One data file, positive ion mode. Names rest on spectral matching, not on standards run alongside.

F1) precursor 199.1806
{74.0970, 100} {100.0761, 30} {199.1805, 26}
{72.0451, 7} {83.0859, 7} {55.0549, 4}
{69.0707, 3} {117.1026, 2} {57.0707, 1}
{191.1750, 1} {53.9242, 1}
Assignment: Ion C11H23N2O+, likely [M+H]+ of C11H22N2O; structure open. Likely class: Organic carbonic acids and derivatives. Estimated probability 0.96. Retention time: 11.7 min.
Annotated peaks: 72.0451: C3H6NO+; 74.0970: C4H12N+; 83.0859: C6H11+; 100.0761: C5H10NO+ (C6H13N lost); 199.1805: precursor
Candidates for C11H22N2O [M+H]+, with the chance of each: 3-cyclohexyl-1,1-diethylurea, CCN(CC)C(=O)NC1CCCCC1: 20%; not listed: 80%

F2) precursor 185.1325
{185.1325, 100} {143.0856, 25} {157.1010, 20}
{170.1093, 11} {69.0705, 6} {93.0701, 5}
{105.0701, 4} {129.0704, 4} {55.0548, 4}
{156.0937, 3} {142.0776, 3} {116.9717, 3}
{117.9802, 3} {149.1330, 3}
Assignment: Ion formula C14H17+; adduct and structure open. May be an in-source fragment. Estimated probability 1.00. Retention time: 11.2 min.
Annotated peaks: 55.0548: C4H7+; 69.0705: C5H9+; 93.0701: C7H9+ (C7H8 lost); 105.0701: C8H9+ (C6H8 lost); 129.0704: C10H9+ (C4H8 lost); 142.0776: C11H10+•; 143.0856: C11H11+ (C3H6 lost); 156.0937: C12H12+•; 157.1010: C12H13+ (C2H4 lost); 170.1093: C13H14+•; 185.1325: precursor

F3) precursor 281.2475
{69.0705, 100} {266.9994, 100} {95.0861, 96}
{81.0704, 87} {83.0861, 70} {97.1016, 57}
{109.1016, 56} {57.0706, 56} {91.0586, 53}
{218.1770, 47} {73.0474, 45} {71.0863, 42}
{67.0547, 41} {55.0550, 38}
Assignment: Ion formula C18H33O2+; adduct and structure open. Likely class: Fatty Acyls. Estimated probability 1.00. Retention time: 11.7 min.
Annotated peaks: 55.0550: C4H7+; 57.0706: C4H9+; 67.0547: C5H7+; 69.0705: C5H9+; 71.0863: C5H11+; 81.0704: C6H9+; 83.0861: C6H11+; 95.0861: C7H11+; 97.1016: C7H13+; 109.1016: C8H13+

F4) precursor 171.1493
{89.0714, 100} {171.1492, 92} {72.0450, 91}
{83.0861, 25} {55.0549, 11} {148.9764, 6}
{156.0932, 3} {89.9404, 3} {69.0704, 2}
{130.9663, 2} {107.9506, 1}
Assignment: Ion C9H19N2O+, likely [M+H]+ of C9H18N2O; structure open. Estimated probability 0.90. Retention time: 11.3 min.
Annotated peaks: 55.0549: C4H7+; 72.0450: C3H6NO+ (C6H13N lost); 83.0861: C6H11+ (C3H8N2O lost); 89.0714: C3H9N2O+ (C6H10 lost); 171.1492: precursor
Candidates for C9H18N2O [M+H]+, with the chance of each: 3-Cyclohexyl-1,1-dimethylurea, CN(C)C(=O)NC1CCCCC1: 28%; not listed: 72%

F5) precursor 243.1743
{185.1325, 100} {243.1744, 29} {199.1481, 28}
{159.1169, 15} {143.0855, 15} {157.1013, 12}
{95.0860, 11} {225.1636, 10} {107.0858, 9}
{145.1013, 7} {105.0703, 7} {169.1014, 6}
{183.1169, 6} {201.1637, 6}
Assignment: Ion formula C17H23O+; adduct and structure open. May be an in-source fragment. Estimated probability 0.99. Retention time: 11.2 min.
Annotated peaks: 95.0860: C7H11+; 105.0703: C8H9+; 107.0858: C8H11+; 143.0855: C11H11+; 145.1013: C11H13+ (C6H10O lost); 157.1013: C12H13+ (C5H10O lost); 159.1169: C12H15+ (C5H8O lost); 169.1014: C13H13+ (C4H10O lost); 183.1169: C14H15+ (C3H8O lost); 185.1325: C14H17+ (C3H6O lost); 199.1481: C15H19+ (C2H4O lost); 201.1637: C15H21+ (C2H2O lost); 225.1636: C17H21+ (H2O lost); 243.1744: precursor

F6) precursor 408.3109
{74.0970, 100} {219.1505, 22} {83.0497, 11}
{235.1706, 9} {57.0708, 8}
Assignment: Ion formula C24H42NO4+; adduct and structure open. Estimated probability 1.00. Retention time: 11.2 min.
Annotated peaks: 57.0708: C4H9+; 74.0970: C4H12N+; 83.0497: C5H7O+; 235.1706: C15H23O2+
Candidates for C24H38O4 [M+NH4]+, with the chance of each: Diisooctyl phthalate, CC(C)CCCCCOC(=O)c1ccccc1C(=O)OCCCCCC(C)C: 6%; Bis(2-ethylhexyl) terephthalate, CCCCC(CC)COC(=O)c1ccc(C(=O)OCC(CC)CCCC)cc1: 4%; not listed: 90%

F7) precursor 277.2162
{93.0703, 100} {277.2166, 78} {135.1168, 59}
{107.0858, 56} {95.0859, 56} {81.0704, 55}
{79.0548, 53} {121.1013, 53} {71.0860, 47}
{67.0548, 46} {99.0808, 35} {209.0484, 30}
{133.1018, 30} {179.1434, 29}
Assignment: Lipid FA 18:3;O (C18H30O3, [M+H-H2O]+), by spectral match. The places of the oxygens and of any double bond are not determined. Belongs to fatty acid. Retention time: 11.7 min.
Annotated peaks: 67.0548: C5H7+; 71.0860: C5H11+; 79.0548: C6H7+; 81.0704: C6H9+; 93.0703: C7H9+; 95.0859: C7H11+; 99.0808: C6H11O+; 107.0858: C8H11+; 121.1013: C9H13+; 133.1018: C10H13+; 135.1168: C10H15+; 179.1434: C12H19O+ (C6H10O lost); 277.2166: precursor

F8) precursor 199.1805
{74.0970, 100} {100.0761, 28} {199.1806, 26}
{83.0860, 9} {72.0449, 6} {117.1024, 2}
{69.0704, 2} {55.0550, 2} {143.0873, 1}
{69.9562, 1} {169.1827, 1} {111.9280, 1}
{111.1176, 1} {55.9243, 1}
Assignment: Ion C11H23N2O+, likely [M+H]+ of C11H22N2O; structure open. Likely class: Organic carbonic acids and derivatives. Estimated probability 0.96. Retention time: 11.9 min.
Annotated peaks: 72.0449: C3H6NO+; 74.0970: C4H12N+; 83.0860: C6H11+; 100.0761: C5H10NO+ (C6H13N lost); 199.1806: precursor
Candidates for C11H22N2O [M+H]+, with the chance of each: 3-cyclohexyl-1,1-diethylurea, CCN(CC)C(=O)NC1CCCCC1: 20%; not listed: 80%

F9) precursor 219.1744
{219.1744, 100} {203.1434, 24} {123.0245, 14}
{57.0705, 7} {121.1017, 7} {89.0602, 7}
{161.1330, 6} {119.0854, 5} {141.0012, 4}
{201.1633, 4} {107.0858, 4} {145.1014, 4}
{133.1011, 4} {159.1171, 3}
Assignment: Ion formula C15H23O+; adduct and structure open. Estimated probability 1.00. Retention time: 11.2 min.
Annotated peaks: 57.0705: C4H9+; 107.0858: C8H11+; 119.0854: C9H11+; 121.1017: C9H13+ (C6H10O lost); 133.1011: C10H13+ (C5H10O lost); 145.1014: C11H13+ (C4H10O lost); 159.1171: C12H15+ (C3H8O lost); 161.1330: C12H17+ (C3H6O lost); 201.1633: C15H21+ (H2O lost); 203.1434: C14H19O+ (CH4 lost); 219.1744: precursor
Candidates for C15H24O2 [M+H-H2O]+, with the chance of each: 3,5-Di-tert-butyl-4-hydroxybenzyl alcohol, CC(C)(C)c1cc(CO)cc(C(C)(C)C)c1O: 44%; not listed: 56%

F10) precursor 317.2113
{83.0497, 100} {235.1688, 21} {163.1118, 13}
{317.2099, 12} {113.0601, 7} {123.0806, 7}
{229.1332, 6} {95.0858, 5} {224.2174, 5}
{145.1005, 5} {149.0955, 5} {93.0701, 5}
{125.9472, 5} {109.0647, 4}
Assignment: Ion formula C20H29O3+; adduct and structure open. Estimated probability 1.00. Retention time: 11.1 min.
Annotated peaks: 83.0497: C5H7O+; 93.0701: C7H9+; 95.0858: C7H11+; 109.0647: C7H9O+; 113.0601: C6H9O2+; 123.0806: C8H11O+; 149.0955: C10H13O+; 163.1118: C11H15O+; 317.2099: precursor

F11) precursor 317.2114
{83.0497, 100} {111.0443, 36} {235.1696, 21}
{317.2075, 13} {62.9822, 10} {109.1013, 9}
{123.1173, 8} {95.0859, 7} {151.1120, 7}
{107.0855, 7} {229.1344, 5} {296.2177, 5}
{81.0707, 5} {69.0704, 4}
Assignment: Ion formula C20H29O3+; adduct and structure open. Likely class: Prenol lipids. Estimated probability 0.99. Retention time: 11.9 min.
Annotated peaks: 69.0704: C5H9+; 81.0707: C6H9+; 83.0497: C5H7O+; 95.0859: C7H11+; 107.0855: C8H11+; 109.1013: C8H13+; 111.0443: C6H7O2+; 123.1173: C9H15+; 151.1120: C10H15O+; 235.1696: C15H23O2+ (C5H6O lost)
Candidates for C20H28O3 [M+H]+, with the chance of each: CC(C=CC=C(C)CC(=O)C1=C(C)CCCC1(C)C)=CC(=O)O: 9%; CC(C)=CCCC(C)c1ccc(C)c(OC(=O)C=C(C)C)c1O: 4%; CC(C)=CC(=O)OC1CCC(C)C2(C)CC(=C(C)C)C(=O)C=C12: 4%; not listed: 83%

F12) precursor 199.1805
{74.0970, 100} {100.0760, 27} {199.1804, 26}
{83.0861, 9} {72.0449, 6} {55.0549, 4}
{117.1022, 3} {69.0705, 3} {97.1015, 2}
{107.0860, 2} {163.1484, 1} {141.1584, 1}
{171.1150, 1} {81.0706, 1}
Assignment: Ion C11H23N2O+, likely [M+H]+ of C11H22N2O; structure open. Likely class: Organic carbonic acids and derivatives. Estimated probability 0.96. Retention time: 11.8 min.
Annotated peaks: 55.0549: C4H7+; 72.0449: C3H6NO+; 74.0970: C4H12N+; 83.0861: C6H11+; 100.0760: C5H10NO+ (C6H13N lost); 199.1804: precursor
Candidates for C11H22N2O [M+H]+, with the chance of each: 3-cyclohexyl-1,1-diethylurea, CCN(CC)C(=O)NC1CCCCC1: 20%; not listed: 80%

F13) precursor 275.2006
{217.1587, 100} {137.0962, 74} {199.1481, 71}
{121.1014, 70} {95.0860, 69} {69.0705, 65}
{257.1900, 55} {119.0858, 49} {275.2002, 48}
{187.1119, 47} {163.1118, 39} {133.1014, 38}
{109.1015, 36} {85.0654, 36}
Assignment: Ion formula C18H27O2+; adduct and structure open. Estimated probability 1.00. Retention time: 11.3 min.
Annotated peaks: 69.0705: C5H9+; 85.0654: C5H9O+; 95.0860: C7H11+; 109.1015: C8H13+; 119.0858: C9H11+; 121.1014: C9H13+; 133.1014: C10H13+; 137.0962: C9H13O+; 163.1118: C11H15O+; 187.1119: C13H15O+ (C5H12O lost); 199.1481: C15H19+ (C3H8O2 lost); 217.1587: C15H21O+ (C3H6O lost); 257.1900: C18H25O+ (H2O lost); 275.2002: precursor

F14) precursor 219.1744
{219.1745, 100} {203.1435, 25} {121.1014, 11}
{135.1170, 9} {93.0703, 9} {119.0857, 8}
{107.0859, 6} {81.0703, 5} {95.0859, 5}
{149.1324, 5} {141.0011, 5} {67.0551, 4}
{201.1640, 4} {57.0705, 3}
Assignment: Ion formula C15H23O+; adduct and structure open. Estimated probability 1.00. Retention time: 11.6 min.
Annotated peaks: 57.0705: C4H9+; 67.0551: C5H7+; 81.0703: C6H9+; 93.0703: C7H9+; 95.0859: C7H11+; 107.0859: C8H11+; 119.0857: C9H11+; 121.1014: C9H13+ (C6H10O lost); 135.1170: C10H15+ (C5H8O lost); 149.1324: C11H17+ (C4H6O lost); 201.1640: C15H21+ (H2O lost); 203.1435: C14H19O+ (CH4 lost); 219.1745: precursor
Candidates, with the chance of each: Geranyl tiglate, CC=C(C)C(=O)OCC=C(C)CCC=C(C)C as [M+H-H2O]+: 6%; 3,5-Di-tert-butyl-4-hydroxybenzyl alcohol, CC(C)(C)c1cc(CO)cc(C(C)(C)C)c1O as [M+H-H2O]+: 4%; alpha-Sinensal, C=CC(C)=CCC=C(C)CCC=C(C)C=O as [M+H]+: 3%; not listed: 87%

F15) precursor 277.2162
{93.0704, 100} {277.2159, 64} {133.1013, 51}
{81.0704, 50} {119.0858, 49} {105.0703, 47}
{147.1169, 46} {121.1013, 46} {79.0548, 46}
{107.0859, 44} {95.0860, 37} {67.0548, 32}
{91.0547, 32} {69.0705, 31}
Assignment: Ion formula C18H29O2+; adduct and structure open. Estimated probability 1.00. Retention time: 11.5 min.
Annotated peaks: 67.0548: C5H7+; 69.0705: C5H9+; 79.0548: C6H7+; 81.0704: C6H9+; 91.0547: C7H7+; 93.0704: C7H9+; 95.0860: C7H11+; 105.0703: C8H9+; 107.0859: C8H11+; 119.0858: C9H11+; 121.1013: C9H13+; 133.1013: C10H13+; 147.1169: C11H15+; 277.2159: precursor

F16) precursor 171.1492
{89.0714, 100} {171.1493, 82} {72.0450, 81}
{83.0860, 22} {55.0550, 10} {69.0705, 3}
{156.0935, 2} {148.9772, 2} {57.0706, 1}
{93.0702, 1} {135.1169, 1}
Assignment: Ion C9H19N2O+, likely [M+H]+ of C9H18N2O; structure open. Estimated probability 0.90. Retention time: 11.8 min.
Annotated peaks: 55.0550: C4H7+; 72.0450: C3H6NO+ (C6H13N lost); 83.0860: C6H11+ (C3H8N2O lost); 89.0714: C3H9N2O+ (C6H10 lost); 171.1493: precursor
Candidates for C9H18N2O [M+H]+, with the chance of each: 3-Cyclohexyl-1,1-dimethylurea, CN(C)C(=O)NC1CCCCC1: 28%; not listed: 72%

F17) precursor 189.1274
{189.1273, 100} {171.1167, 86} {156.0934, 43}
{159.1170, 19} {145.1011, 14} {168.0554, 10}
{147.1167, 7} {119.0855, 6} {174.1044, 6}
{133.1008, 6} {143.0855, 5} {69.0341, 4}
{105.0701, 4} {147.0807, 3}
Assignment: Ion formula C13H17O+; adduct and structure open. Estimated probability 1.00. Retention time: 11.2 min.
Annotated peaks: 69.0341: C4H5O+; 105.0701: C8H9+ (C5H8O lost); 119.0855: C9H11+ (C4H6O lost); 133.1008: C10H13+ (C3H4O lost); 143.0855: C11H11+ (C2H6O lost); 145.1011: C11H13+ (C2H4O lost); 147.1167: C11H15+ (C2H2O lost); 156.0934: C12H12+•; 159.1170: C12H15+ (CH2O lost); 171.1167: C13H15+ (H2O lost); 189.1273: precursor

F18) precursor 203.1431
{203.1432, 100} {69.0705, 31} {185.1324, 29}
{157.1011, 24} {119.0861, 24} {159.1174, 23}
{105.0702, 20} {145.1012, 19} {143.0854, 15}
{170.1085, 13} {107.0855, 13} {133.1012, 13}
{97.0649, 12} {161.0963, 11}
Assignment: Ion formula C14H19O+; adduct and structure open. Estimated probability 1.00. Retention time: 11.4 min.
Annotated peaks: 69.0705: C5H9+; 97.0649: C6H9O+; 105.0702: C8H9+ (C6H10O lost); 107.0855: C8H11+ (C6H8O lost); 119.0861: C9H11+ (C5H8O lost); 133.1012: C10H13+ (C4H6O lost); 143.0854: C11H11+ (C3H8O lost); 145.1012: C11H13+ (C3H6O lost); 157.1011: C12H13+ (C2H6O lost); 159.1174: C12H15+ (C2H4O lost); 161.0963: C11H13O+ (C3H6 lost); 170.1085: C13H14+•; 185.1324: C14H17+ (H2O lost); 203.1432: precursor

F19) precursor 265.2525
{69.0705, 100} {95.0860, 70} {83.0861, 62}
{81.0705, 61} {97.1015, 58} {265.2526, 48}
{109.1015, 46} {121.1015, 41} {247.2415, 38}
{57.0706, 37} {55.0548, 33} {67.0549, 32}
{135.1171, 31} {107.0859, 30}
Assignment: [M+H-H2O]+ of FA 18:1, C18H34O2; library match, given at the level the spectrum supports. (fatty acid). Retention time: 11.1 min.
Annotated peaks: 55.0548: C4H7+; 57.0706: C4H9+; 67.0549: C5H7+; 69.0705: C5H9+; 81.0705: C6H9+; 83.0861: C6H11+; 95.0860: C7H11+; 97.1015: C7H13+; 107.0859: C8H11+; 109.1015: C8H13+; 121.1015: C9H13+; 135.1171: C10H15+; 265.2526: precursor

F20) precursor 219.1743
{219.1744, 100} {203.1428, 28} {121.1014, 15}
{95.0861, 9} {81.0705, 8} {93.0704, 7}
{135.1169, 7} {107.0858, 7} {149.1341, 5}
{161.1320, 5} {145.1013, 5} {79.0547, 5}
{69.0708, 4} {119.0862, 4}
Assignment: Ion formula C15H23O+; adduct and structure open. Estimated probability 1.00. Retention time: 11.5 min.
Annotated peaks: 69.0708: C5H9+; 79.0547: C6H7+; 81.0705: C6H9+; 93.0704: C7H9+; 95.0861: C7H11+; 107.0858: C8H11+; 119.0862: C9H11+; 121.1014: C9H13+ (C6H10O lost); 135.1169: C10H15+ (C5H8O lost); 145.1013: C11H13+ (C4H10O lost); 161.1320: C12H17+ (C3H6O lost); 203.1428: C14H19O+ (CH4 lost); 219.1744: precursor
Candidates for C15H24O2 [M+H-H2O]+, with the chance of each: Geranyl tiglate, CC=C(C)C(=O)OCC=C(C)CCC=C(C)C: 30%; 2,6-di-tert-butyl-4-methoxyphenol, COc1cc(C(C)(C)C)c(O)c(C(C)(C)C)c1: 4%; 3,5-Di-tert-butyl-4-hydroxybenzyl alcohol, CC(C)(C)c1cc(CO)cc(C(C)(C)C)c1O: 3%; not listed: 63%

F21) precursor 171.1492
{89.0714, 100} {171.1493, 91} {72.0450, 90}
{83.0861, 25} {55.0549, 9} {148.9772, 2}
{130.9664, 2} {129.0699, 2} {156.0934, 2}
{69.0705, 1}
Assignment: Ion C9H19N2O+, likely [M+H]+ of C9H18N2O; structure open. Estimated probability 0.91. Retention time: 11.5 min.
Annotated peaks: 55.0549: C4H7+; 72.0450: C3H6NO+ (C6H13N lost); 83.0861: C6H11+ (C3H8N2O lost); 89.0714: C3H9N2O+ (C6H10 lost); 171.1493: precursor
Candidates for C9H18N2O [M+H]+, with the chance of each: 3-Cyclohexyl-1,1-dimethylurea, CN(C)C(=O)NC1CCCCC1: 28%; not listed: 72%

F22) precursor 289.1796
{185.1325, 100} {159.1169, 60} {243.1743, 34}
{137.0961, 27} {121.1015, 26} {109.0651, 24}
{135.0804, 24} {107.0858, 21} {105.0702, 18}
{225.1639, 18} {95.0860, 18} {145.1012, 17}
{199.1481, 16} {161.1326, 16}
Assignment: Ion formula C18H25O3+; adduct and structure open. Estimated probability 1.00. Retention time: 11.2 min.
Annotated peaks: 95.0860: C7H11+; 105.0702: C8H9+; 107.0858: C8H11+; 109.0651: C7H9O+; 121.1015: C9H13+; 135.0804: C9H11O+; 137.0961: C9H13O+; 145.1012: C11H13+; 159.1169: C12H15+; 161.1326: C12H17+; 185.1325: C14H17+; 199.1481: C15H19+ (C3H6O3 lost); 225.1639: C17H21+ (CH2O2 + H2O lost); 243.1743: C17H23O+ (CH2O2 lost)

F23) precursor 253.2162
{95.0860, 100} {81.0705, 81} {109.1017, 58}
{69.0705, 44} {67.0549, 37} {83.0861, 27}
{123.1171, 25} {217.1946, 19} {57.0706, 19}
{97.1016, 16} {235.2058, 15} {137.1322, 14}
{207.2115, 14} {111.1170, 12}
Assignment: Ion formula C16H29O2+; adduct and structure open. Likely class: Fatty Acyls. Estimated probability 1.00. Retention time: 11.8 min.
Annotated peaks: 57.0706: C4H9+; 67.0549: C5H7+; 69.0705: C5H9+; 81.0705: C6H9+; 83.0861: C6H11+; 95.0860: C7H11+; 97.1016: C7H13+; 109.1017: C8H13+; 111.1170: C8H15+; 123.1171: C9H15+; 137.1322: C10H17+; 207.2115: C15H27+ (CH2O2 lost); 235.2058: C16H27O+ (H2O lost)

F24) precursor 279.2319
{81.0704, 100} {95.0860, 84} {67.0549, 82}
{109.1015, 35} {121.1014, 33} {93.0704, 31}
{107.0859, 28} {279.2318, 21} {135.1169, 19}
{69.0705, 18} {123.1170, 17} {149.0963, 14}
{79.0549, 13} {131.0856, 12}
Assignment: Ion formula C18H31O2+; adduct and structure open. Likely class: Fatty Acyls. Estimated probability 1.00. Retention time: 11.7 min.
Annotated peaks: 67.0549: C5H7+; 69.0705: C5H9+; 79.0549: C6H7+; 81.0704: C6H9+; 93.0704: C7H9+; 95.0860: C7H11+; 107.0859: C8H11+; 109.1015: C8H13+; 121.1014: C9H13+; 123.1170: C9H15+; 131.0856: C10H11+; 135.1169: C10H15+; 149.0963: C10H13O+; 279.2318: precursor

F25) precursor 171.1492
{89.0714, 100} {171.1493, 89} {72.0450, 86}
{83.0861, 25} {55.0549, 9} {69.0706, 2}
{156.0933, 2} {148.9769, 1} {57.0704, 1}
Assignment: Ion C9H19N2O+, likely [M+H]+ of C9H18N2O; structure open. Estimated probability 0.91. Retention time: 11.9 min.
Annotated peaks: 55.0549: C4H7+; 72.0450: C3H6NO+ (C6H13N lost); 83.0861: C6H11+ (C3H8N2O lost); 89.0714: C3H9N2O+ (C6H10 lost); 171.1493: precursor
Candidates for C9H18N2O [M+H]+, with the chance of each: 3-Cyclohexyl-1,1-dimethylurea, CN(C)C(=O)NC1CCCCC1: 28%; not listed: 72%

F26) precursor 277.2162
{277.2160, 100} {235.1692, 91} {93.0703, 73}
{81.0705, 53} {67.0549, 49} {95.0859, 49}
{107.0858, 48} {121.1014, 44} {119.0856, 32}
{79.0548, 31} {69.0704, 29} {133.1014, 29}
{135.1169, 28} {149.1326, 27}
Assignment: Ion formula C18H29O2+; adduct and structure open. Estimated probability 1.00. Retention time: 11.8 min.
Annotated peaks: 67.0549: C5H7+; 69.0704: C5H9+; 79.0548: C6H7+; 81.0705: C6H9+; 93.0703: C7H9+; 95.0859: C7H11+; 107.0858: C8H11+; 119.0856: C9H11+; 121.1014: C9H13+; 133.1014: C10H13+; 135.1169: C10H15+; 149.1326: C11H17+; 235.1692: C15H23O2+ (C3H6 lost); 277.2160: precursor

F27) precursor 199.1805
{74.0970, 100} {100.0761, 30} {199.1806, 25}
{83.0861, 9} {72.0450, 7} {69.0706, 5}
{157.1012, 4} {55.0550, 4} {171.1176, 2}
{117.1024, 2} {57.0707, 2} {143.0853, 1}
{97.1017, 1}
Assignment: Ion C11H23N2O+, likely [M+H]+ of C11H22N2O; structure open. Likely class: Organic carbonic acids and derivatives. Estimated probability 0.96. Retention time: 11.6 min.
Annotated peaks: 69.0706: C5H9+; 72.0450: C3H6NO+; 74.0970: C4H12N+; 83.0861: C6H11+; 100.0761: C5H10NO+ (C6H13N lost); 199.1806: precursor
Candidates for C11H22N2O [M+H]+, with the chance of each: 3-cyclohexyl-1,1-diethylurea, CCN(CC)C(=O)NC1CCCCC1: 20%; not listed: 80%

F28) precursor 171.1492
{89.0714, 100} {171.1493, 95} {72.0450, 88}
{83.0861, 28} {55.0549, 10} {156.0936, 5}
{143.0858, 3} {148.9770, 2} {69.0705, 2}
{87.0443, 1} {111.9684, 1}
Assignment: Ion C9H19N2O+, likely [M+H]+ of C9H18N2O; structure open. Estimated probability 0.90. Retention time: 11.7 min.
Annotated peaks: 55.0549: C4H7+; 72.0450: C3H6NO+ (C6H13N lost); 83.0861: C6H11+ (C3H8N2O lost); 89.0714: C3H9N2O+ (C6H10 lost); 171.1493: precursor
Candidates for C9H18N2O [M+H]+, with the chance of each: 3-Cyclohexyl-1,1-dimethylurea, CN(C)C(=O)NC1CCCCC1: 28%; not listed: 72%

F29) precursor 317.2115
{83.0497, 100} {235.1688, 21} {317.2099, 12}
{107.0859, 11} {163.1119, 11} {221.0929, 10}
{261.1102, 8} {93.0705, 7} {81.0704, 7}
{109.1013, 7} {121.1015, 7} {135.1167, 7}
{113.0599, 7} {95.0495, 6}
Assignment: Ion formula C20H29O3+; adduct and structure open. Estimated probability 1.00. Retention time: 11.2 min.
Annotated peaks: 81.0704: C6H9+; 83.0497: C5H7O+; 93.0705: C7H9+; 95.0495: C6H7O+; 107.0859: C8H11+; 109.1013: C8H13+; 113.0599: C6H9O2+; 121.1015: C9H13+; 135.1167: C10H15+; 163.1119: C11H15O+; 317.2099: precursor

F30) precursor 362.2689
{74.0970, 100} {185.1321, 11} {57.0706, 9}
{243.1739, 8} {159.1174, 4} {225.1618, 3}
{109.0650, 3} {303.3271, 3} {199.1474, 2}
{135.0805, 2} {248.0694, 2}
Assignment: Ion formula C22H36NO3+; adduct and structure open. Estimated probability 1.00. Retention time: 11.2 min.
Annotated peaks: 57.0706: C4H9+; 74.0970: C4H12N+; 159.1174: C12H15+; 185.1321: C14H17+

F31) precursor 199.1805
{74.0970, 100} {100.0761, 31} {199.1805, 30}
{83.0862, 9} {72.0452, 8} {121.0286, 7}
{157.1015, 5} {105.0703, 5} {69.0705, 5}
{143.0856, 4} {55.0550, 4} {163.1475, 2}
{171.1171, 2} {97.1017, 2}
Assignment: Ion C11H23N2O+, likely [M+H]+ of C11H22N2O; structure open. Likely class: Organic carbonic acids and derivatives. Estimated probability 0.94. Retention time: 11.2 min.
Annotated peaks: 69.0705: C5H9+; 72.0452: C3H6NO+; 74.0970: C4H12N+; 83.0862: C6H11+; 100.0761: C5H10NO+ (C6H13N lost); 105.0703: C8H9+ (C3H14N2O lost); 199.1805: precursor
Candidates for C11H22N2O [M+H]+, with the chance of each: 3-cyclohexyl-1,1-diethylurea, CCN(CC)C(=O)NC1CCCCC1: 20%; not listed: 80%

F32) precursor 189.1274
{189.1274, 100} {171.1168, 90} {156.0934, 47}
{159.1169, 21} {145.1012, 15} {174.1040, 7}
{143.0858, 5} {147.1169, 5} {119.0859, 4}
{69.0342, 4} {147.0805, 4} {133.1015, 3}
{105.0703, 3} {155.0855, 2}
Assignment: Ion formula C13H17O+; adduct and structure open. Estimated probability 1.00. Retention time: 11.1 min.
Annotated peaks: 69.0342: C4H5O+; 119.0859: C9H11+ (C4H6O lost); 143.0858: C11H11+ (C2H6O lost); 145.1012: C11H13+ (C2H4O lost); 147.1169: C11H15+ (C2H2O lost); 156.0934: C12H12+•; 159.1169: C12H15+ (CH2O lost); 171.1168: C13H15+ (H2O lost); 189.1274: precursor

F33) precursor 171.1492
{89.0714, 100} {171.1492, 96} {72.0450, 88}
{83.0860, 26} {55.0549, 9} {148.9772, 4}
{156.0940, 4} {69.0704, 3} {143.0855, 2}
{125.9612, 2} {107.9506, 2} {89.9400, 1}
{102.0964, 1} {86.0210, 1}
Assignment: Ion C9H19N2O+, likely [M+H]+ of C9H18N2O; structure open. Estimated probability 0.90. Retention time: 11.4 min.
Annotated peaks: 55.0549: C4H7+; 72.0450: C3H6NO+ (C6H13N lost); 83.0860: C6H11+ (C3H8N2O lost); 89.0714: C3H9N2O+ (C6H10 lost); 171.1492: precursor
Candidates for C9H18N2O [M+H]+, with the chance of each: 3-Cyclohexyl-1,1-dimethylurea, CN(C)C(=O)NC1CCCCC1: 28%; not listed: 72%

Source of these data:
Organism or sample type: Synechocystis sp. PCC 6803 substr. GT-T
Mass spectrometer: Q Exactive HF
Preparation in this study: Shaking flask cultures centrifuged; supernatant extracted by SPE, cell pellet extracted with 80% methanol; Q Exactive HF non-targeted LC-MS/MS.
Sample: material: culture supernatant; setting: shaking flask culture; extract: solid phase extraction
Study: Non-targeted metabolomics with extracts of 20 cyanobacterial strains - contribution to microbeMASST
